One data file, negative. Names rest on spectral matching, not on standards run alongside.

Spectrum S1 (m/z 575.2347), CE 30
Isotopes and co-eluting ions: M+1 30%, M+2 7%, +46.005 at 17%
+++, > 33 %: 121.029 [C7H5O2-]	209.045 [C10H9O5-]	575.234 [C26H39O14- (precursor)] | +, ≤ 8 %: 106.097	165.020 [C8H5O4-]	305.276	435.330	473.204	531.207 [C24H35O13- (C2H4O lost)]
Annotation?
Ion formula C26H39O14-; adduct and structure open. (p = 0.97). Observed at 9.4 min.

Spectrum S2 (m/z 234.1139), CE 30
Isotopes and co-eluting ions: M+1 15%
+++, > 33 %: 147.045 [C9H7O2- (C4H9NO lost)]	164.072 [C9H10NO2- (C4H6O lost)]	234.114 [C13H16NO3- (precursor)] | ++, 8–33 %: 86.061 [C4H8NO-]	91.055 [C7H7-]	98.061 [C5H8NO-] | +, ≤ 8 %: 144.159
What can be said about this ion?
Ion formula C13H16NO3-; adduct and structure open. Class: Carboxylic acids and derivatives. (p = 1.00). Observed at 9.4 min.

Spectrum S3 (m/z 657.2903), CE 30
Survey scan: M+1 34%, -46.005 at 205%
+++, > 33 %: 363.133	611.284 [C28H36FN10O5- (CH2O2 lost)] | ++, 8–33 %: 139.163	319.143	364.137	567.747 | +, ≤ 8 %: 66.882	137.103	320.141 [C16H19FN3O3-]	375.682
What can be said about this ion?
Level 4: C29H38FN10O7-. Observed at 9.5 min.

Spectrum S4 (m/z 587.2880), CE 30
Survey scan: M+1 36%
+++, > 33 %: 120.082 [C8H10N-]	122.061 [C7H8NO-]	543.298 [C32H39N4O4- (CO2 lost)]	587.287 [C33H39N4O6- (precursor)] | ++, 8–33 %: 124.077 [C7H10NO-]	164.072 [C9H10NO2-]	241.134 [C15H17N2O-]	243.150 [C15H19N2O-]	251.155 [C17H19N2-]	253.171 [C17H21N2-]	255.150 [C16H19N2O-]	287.141 [C16H19N2O3-]	289.157	341.152	374.222 [C24H28N3O-]	376.239 [C24H30N3O-]	420.231	544.302 | +, ≤ 8 %: 152.072 [C8H10NO2-]	215.120	245.167	253.135 [C16H17N2O-]	257.166 [C16H21N2O-]	353.103 [C20H17O6-]	375.232 [C26H31O2-]	418.217 [C30H28NO-]	421.232	503.341	584.512
What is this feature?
Ion C33H39N4O6-, likely [M-H]- of C33H40N4O6; structure open. Class: Tetrapyrroles and derivatives. (p = 0.99). Observed at 9.5 min.
Possible structures for C33H40N4O6 [M-H]- (probability): C=CC1=C(C)C(CC2=NC(=Cc3[nH]c(CC4NC(=O)C(C)=C4CC)c(C)c3CCC(=O)O)C(CCC(=O)O)=C2C)NC1=O, p=0.30; C=CC1=C(C)C(=O)NC1Cc1[nH]c(Cc2[nH]c3c(c2C)C(=O)CC3=C2NC(C(=O)O)C(C)C2CCC(=O)O)c(CC)c1C, p=0.07; something else, p=0.63

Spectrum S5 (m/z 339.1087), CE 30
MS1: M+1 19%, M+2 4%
+++, > 33 %: 179.108 [C11H15O2-]	223.098 [C12H15O4-] | ++, 8–33 %: 71.014 [C3H3O2-]	115.004 [C4H3O4-]	133.014 [C4H5O5-]	135.118 [C10H15-] | +, ≤ 8 %: 110.985	339.109 [C16H19O8- (precursor)]
What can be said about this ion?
Ion formula probably C16H19O8-. (p = 0.89). Observed at 9.6 min.

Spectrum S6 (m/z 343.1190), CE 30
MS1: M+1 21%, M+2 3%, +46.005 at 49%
+++, > 33 %: 343.119 [C19H19O6- (precursor)] | +, ≤ 8 %: 93.034 [C6H5O-]	108.022 [C6H4O2-•]	109.029 [C6H5O2-]	121.029 [C7H5O2-]	122.037 [C7H6O2-•]	123.045 [C7H7O2-]	131.050 [C9H7O-]	135.045 [C8H7O2-]	137.024 [C7H5O3-]	147.045 [C9H7O2-]	150.033 [C8H6O3-•]	159.046 [C10H7O2-]	161.061 [C10H9O2-]	163.040 [C9H7O3-]	173.061 [C11H9O2-]	175.077	178.064 [C10H10O3-•]	203.072 [C12H11O3-]	253.086 [C16H13O3- (C3H6O3 lost)]	283.098 [C17H15O4- (C2H4O2 lost)]	313.109 [C18H17O5- (CH2O lost)]
Which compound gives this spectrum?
Ion formula C19H19O6-; adduct and structure open. (p = 1.00). Observed at 9.6 min.

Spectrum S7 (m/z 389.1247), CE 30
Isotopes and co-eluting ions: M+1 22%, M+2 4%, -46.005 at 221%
+++, > 33 %: 343.119 [C19H19O6- (CH2O2 lost)] | +, ≤ 8 %: 56.061	98.070	135.046	143.892
What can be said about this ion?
Ion formula C20H21O8-; adduct and structure open. (p = 0.92). Observed at 9.6 min.

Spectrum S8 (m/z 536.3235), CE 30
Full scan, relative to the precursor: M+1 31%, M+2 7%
+++, > 33 %: 128.035 [C5H6NO3-]	536.323 [C29H46NO8- (precursor)] | ++, 8–33 %: 102.056 [C4H8NO2-]	146.046 [C5H8NO4-]	407.281 [C24H39O5-] | +, ≤ 8 %: 84.045 [C4H6NO-]	325.789	408.281	441.121	456.229	478.814	492.333 [C28H46NO6- (CO2 lost)]	518.316	520.651
Identity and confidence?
Ion formula C29H46NO8-; adduct and structure open. Class: Steroids and steroid derivatives. (p = 1.00). Observed at 9.7 min.

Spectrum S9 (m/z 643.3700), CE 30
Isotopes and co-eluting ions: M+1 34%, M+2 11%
+++, > 33 %: 643.369 [C33H55O12- (precursor)] | ++, 8–33 %: 75.009 [C2H3O3-]	85.029 [C4H5O2-] | +, ≤ 8 %: 57.005	59.014 [C2H3O2-]	71.014 [C3H3O2-]	79.873	113.024 [C5H5O3-]	178.126
Which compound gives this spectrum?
C33H55O12- fits the precursor and fragments; [M-H]- of C33H56O12. Structure not assigned. Observed at 9.7 min.

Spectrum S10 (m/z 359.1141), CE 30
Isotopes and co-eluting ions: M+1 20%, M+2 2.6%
+++, > 33 %: 139.040 [C7H7O3-]	359.114 [C19H19O7- (precursor)] | ++, 8–33 %: 97.029 [C5H5O2-]	124.016 [C6H4O3-•]	147.045 [C9H7O2-]	189.056 [C11H9O3-]	219.066 [C12H11O4-] | +, ≤ 8 %: 71.014 [C3H3O2-]	112.001	123.009	125.024 [C6H5O3-]	135.046 [C8H7O2-]	137.024 [C7H5O3-]	141.884	149.061 [C9H9O2-]	171.045 [C11H7O2-]	175.076 [C11H11O2-]	191.072 [C11H11O3-]	226.874
What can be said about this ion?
Ion formula probably C19H19O7-. (p = 0.51). Observed at 9.7 min.

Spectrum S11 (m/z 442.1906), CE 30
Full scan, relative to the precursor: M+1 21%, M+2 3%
+++, > 33 %: 442.190 [C21H32NO7S- (precursor)] | ++, 8–33 %: 79.957	264.091 [C10H18NO5S-] | +, ≤ 8 %: 80.965 [HO3S-]	106.981 [C2H3O3S-]	119.972	124.007 [C2H6NO3S-]	128.073	133.085	162.068 [C10H10O2-•]	192.033 [C6H10NO4S-]	238.270	262.112 [C11H20NO4S-]	424.181 [C21H30NO6S- (H2O lost)]
What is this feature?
Ion C21H32NO7S-, likely [M-H]- of C21H33NO7S; structure open. (p = 0.97). Observed at 9.9 min.

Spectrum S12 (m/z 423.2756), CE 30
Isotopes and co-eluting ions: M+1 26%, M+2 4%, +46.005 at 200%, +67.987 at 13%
+++, > 33 %: 423.275 [C24H39O6- (precursor)] | +, ≤ 8 %: 69.035 [C4H5O-]	83.050 [C5H7O-]	233.155 [C15H21O2-]	263.202 [C17H27O2-]	341.249 [C23H33O2- (CH6O4 lost)]	359.260 [C23H35O3- (CH2O2 + H2O lost)]	405.263 [C24H37O5- (H2O lost)]
Best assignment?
Ion formula C24H39O6-; adduct and structure open. Class: Steroids and steroid derivatives. (p = 1.00). Observed at 9.9 min.

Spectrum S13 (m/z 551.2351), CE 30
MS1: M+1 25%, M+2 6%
+++, > 33 %: 101.024 [C4H5O3-]	161.045 [C6H9O5-]	179.056 [C6H11O6-]	221.066 [C8H13O7-] | ++, 8–33 %: 59.014 [C2H3O2-]	71.014 [C3H3O2-]	73.029 [C3H5O2-]	89.024 [C3H5O3-]	97.029 [C5H5O2-]	113.024 [C5H5O3-]	119.035 [C4H7O4-]	143.035 [C6H7O4-]	281.088 [C10H17O9-] | +, ≤ 8 %: 53.990	401.457
Best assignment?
Ion formula C24H39O14-; adduct and structure open. (p = 1.00). Observed at 9.9 min.

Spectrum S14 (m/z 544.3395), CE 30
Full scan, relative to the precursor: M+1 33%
+++, > 33 %: 154.062 [C6H8N3O2-]	544.339 [C30H46N3O6- (precursor)] | ++, 8–33 %: 110.072 [C5H8N3-] | +, ≤ 8 %: 93.046 [C5H5N2-]	137.035 [C6H5N2O2-]	407.281 [C24H39O5-]	416.373	482.337 [C29H44N3O3- (CH2O3 lost)]	500.349 [C29H46N3O4- (CO2 lost)]
What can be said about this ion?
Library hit: His-CA; C30H47N3O6; [M-H]-; CC(CCC(=O)NC(Cc1c[nH]cn1)C(=O)O)C1CCC2C3C(O)CC4CC(O)CCC4(C)C3CC(O)C12C. Ambiguous: His-bMCA (CC(CCC(=O)NC(Cc1c[nH]cn1)C(=O)O)C1CCC2C3C(O)C(O)C4CC(O)CCC4(C)C3CCC12C) fits too. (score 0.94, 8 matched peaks). Observed at 10.0 min.

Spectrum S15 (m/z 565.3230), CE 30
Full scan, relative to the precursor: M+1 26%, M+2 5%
+++, > 33 %: 565.323 [C27H49O12- (precursor)] | ++, 8–33 %: 171.102 [C9H15O3-]	229.145 [C12H21O4-]	329.234 [C18H33O5-] | +, ≤ 8 %: 59.014 [C2H3O2-]	71.014 [C3H3O2-]	82.007	99.045 [C5H7O2-]	113.024 [C5H5O3-]	141.848	157.123 [C9H17O2-]	211.134 [C12H19O3-]	293.213	311.223 [C18H31O4-]	447.219	460.920	465.238	547.315
Annotation?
Ion C27H49O12-, likely [M-H]- of C27H50O12; structure open. (p = 0.96). Observed at 10.0 min.

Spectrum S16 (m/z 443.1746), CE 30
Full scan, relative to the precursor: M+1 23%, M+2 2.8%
+++, > 33 %: 443.174 [C21H31O8S- (precursor)] | ++, 8–33 %: 96.960 [HO4S-] | +, ≤ 8 %: 74.991 [C2H3OS-]	79.957	80.965 [HO3S-]	189.835	282.849	333.206 [C20H29O4-]	352.928
Best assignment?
Ion C21H31O8S-, likely [M-H]- of C21H32O8S; structure open. Class: Steroids and steroid derivatives. (p = 0.94). Observed at 10.0 min.
Possible structures for C21H32O8S [M-H]- (probability): CC12CCC(O)CC1CCC1C2C(=O)CC2(C)C1CCC2(O)C(=O)COS(=O)(=O)O (in silico), p=0.12; something else, p=0.88

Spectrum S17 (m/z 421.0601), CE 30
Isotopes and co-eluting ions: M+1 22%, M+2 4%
+++, > 33 %: 341.103 [C19H17O6- (SO3 lost)]	421.059 [C19H17O9S- (precursor)] | ++, 8–33 %: 176.048 [C10H8O3-•] | +, ≤ 8 %: 61.988	79.957	80.965	96.960 [HO4S-]	121.029	123.045	162.944	236.145	293.082	311.095	342.106
Which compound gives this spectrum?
Ion C19H17O9S-, likely [M-H]- of C19H18O9S; structure open. (p = 0.99). Observed at 10.1 min.

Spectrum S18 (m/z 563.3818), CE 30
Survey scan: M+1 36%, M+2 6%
+++, > 33 %: 563.381 [C30H51N4O6- (precursor)] | ++, 8–33 %: 131.083 [C5H11N2O2-]	173.104 [C6H13N4O2-]	521.361 [C29H49N2O6- (CH2N2 lost)] | +, ≤ 8 %: 124.898	127.890	156.078 [C6H10N3O2-]	168.975	246.264	459.359 [C28H47N2O3-]	477.367	522.362
What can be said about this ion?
Level 2: Arg-CA | C30H52N4O6 | [M-H]- | CC(CCC(=O)NC(CCCN=C(N)N)C(=O)O)C1CCC2C3C(O)CC4CC(O)CCC4(C)C3CC(O)C12C The isomer Arg-gMCA (CC(CCC(=O)NC(CCCNC(=N)N)C(=O)O)C1CCC2C3C(O)C(O)C4CC(O)CCC4(C)C3CCC12C) fits about as well. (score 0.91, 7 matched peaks). Observed at 10.2 min.

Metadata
MS platform: Thermo Scientific Q Exactive Plus
